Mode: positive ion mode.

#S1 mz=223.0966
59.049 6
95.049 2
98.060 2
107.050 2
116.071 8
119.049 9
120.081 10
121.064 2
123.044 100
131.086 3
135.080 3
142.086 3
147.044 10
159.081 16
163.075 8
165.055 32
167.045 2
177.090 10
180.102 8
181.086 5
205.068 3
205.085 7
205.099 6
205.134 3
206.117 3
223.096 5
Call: Formula only (level 4): ion C12H15O4+; adduct uncertain. RT 472 s.
Annotated peaks: 223.096 precursor; 205.085 C12H13O3+ loss of H2O; 181.086 C10H13O3+ loss of C2H2O; 177.090 C11H13O2+ loss of CH2O2; 165.055 C9H9O3+ loss of C3H6O; 163.075 C10H11O2+ loss of C2H4O2; 159.081 C11H11O+ loss of CH2O2 + H2O; 147.044 C9H7O2+ loss of C3H8O2; 123.044 C7H7O2+; 119.049 C8H7O+; 59.049 C3H7O+

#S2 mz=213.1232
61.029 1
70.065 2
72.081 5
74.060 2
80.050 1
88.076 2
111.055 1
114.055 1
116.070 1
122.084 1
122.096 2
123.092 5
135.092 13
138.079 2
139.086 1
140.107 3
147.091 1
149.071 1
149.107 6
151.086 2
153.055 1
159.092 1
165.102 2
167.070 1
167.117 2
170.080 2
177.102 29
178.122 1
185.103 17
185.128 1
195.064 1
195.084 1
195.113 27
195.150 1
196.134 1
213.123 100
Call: Composition C10H17N2O3+; not identified further. Confidence 0.95. RT 470 s.
Annotated peaks: 213.123 precursor; 195.113 C10H15N2O2+ loss of H2O; 177.102 C10H13N2O+ loss of 2 H2O; 167.117 C9H15N2O+ loss of CH2O2; 165.102 C9H13N2O+ loss of CH4O2; 151.086 C8H11N2O+ loss of C2H6O2; 149.107 C9H13N2+ loss of CH2O2 + H2O; 140.107 C8H14NO+ loss of C2H3NO2; 135.092 C8H11N2+ loss of C2H6O3; 123.092 C7H11N2+ loss of C3H6O3; 122.096 C8H12N+ loss of C2H5NO3; 88.076 C4H10NO+; 74.060 C3H8NO+; 72.081 C4H10N+; 70.065 C4H8N+

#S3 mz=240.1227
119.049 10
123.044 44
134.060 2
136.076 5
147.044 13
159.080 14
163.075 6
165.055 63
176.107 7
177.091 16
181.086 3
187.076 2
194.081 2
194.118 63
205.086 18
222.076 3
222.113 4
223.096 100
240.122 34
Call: Composition C12H18NO4+; not identified further. Class: Carboxylic acids and derivatives. Confidence 1.00. RT 469 s.
Annotated peaks: 240.122 precursor; 223.096 C12H15O4+ loss of NH3; 205.086 C12H13O3+ loss of H2O + NH3; 194.118 C11H16NO2+ loss of CH2O2; 177.091 C11H13O2+ loss of CH5NO2; 176.107 C11H14NO+ loss of CH2O2 + H2O; 165.055 C9H9O3+ loss of C3H9NO; 163.075 C10H11O2+ loss of C2H7NO2; 159.080 C11H11O+ loss of CH7NO3; 147.044 C9H7O2+ loss of C3H11NO2; 136.076 C8H10NO+; 123.044 C7H7O2+; 119.049 C8H7O+

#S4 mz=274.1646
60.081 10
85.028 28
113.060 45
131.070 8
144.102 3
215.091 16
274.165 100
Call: Fragments are those of a acylcarnitine. Mass fits CAR 6:1;O, C13H23NO5, as [M+H]+. RT 471 s.
Annotated peaks: 274.165 precursor; 215.091 C10H15O5+ loss of C3H9N; 144.102 C7H14NO2+; 131.070 C6H11O3+; 113.060 C6H9O2+; 85.028 C4H5O2+; 60.081 C3H10N+

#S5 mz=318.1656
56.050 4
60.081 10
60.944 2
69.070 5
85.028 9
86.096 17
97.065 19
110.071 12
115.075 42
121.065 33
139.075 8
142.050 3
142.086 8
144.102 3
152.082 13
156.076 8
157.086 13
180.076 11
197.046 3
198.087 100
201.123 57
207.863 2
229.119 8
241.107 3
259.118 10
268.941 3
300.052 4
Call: C13H24N3O6+; most likely C13H23N3O6 as [M+H]+. No structure assigned. Confidence 0.96. RT 469 s.
Annotated peaks: 259.118 C12H19O6+ loss of CH5N3; 229.119 C10H17N2O4+ loss of C3H7NO2; 201.123 C9H17N2O3+; 198.087 C8H12N3O3+; 157.086 C8H13O3+; 156.076 C6H10N3O2+; 152.082 C7H10N3O+; 142.086 C7H12NO2+; 139.075 C8H11O2+; 121.065 C8H9O+; 115.075 C6H11O2+; 110.071 C5H8N3+; 97.065 C6H9O+; 86.096 C5H12N+; 85.028 C4H5O2+; 69.070 C5H9+; 60.081 C3H10N+; 56.050 C3H6N+

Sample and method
Source: Homo sapiens
Preparation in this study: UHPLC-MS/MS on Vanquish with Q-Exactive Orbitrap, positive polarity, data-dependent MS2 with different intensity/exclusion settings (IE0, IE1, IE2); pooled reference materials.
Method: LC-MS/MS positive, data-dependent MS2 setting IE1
Treatment: smokers
Material: urine
Data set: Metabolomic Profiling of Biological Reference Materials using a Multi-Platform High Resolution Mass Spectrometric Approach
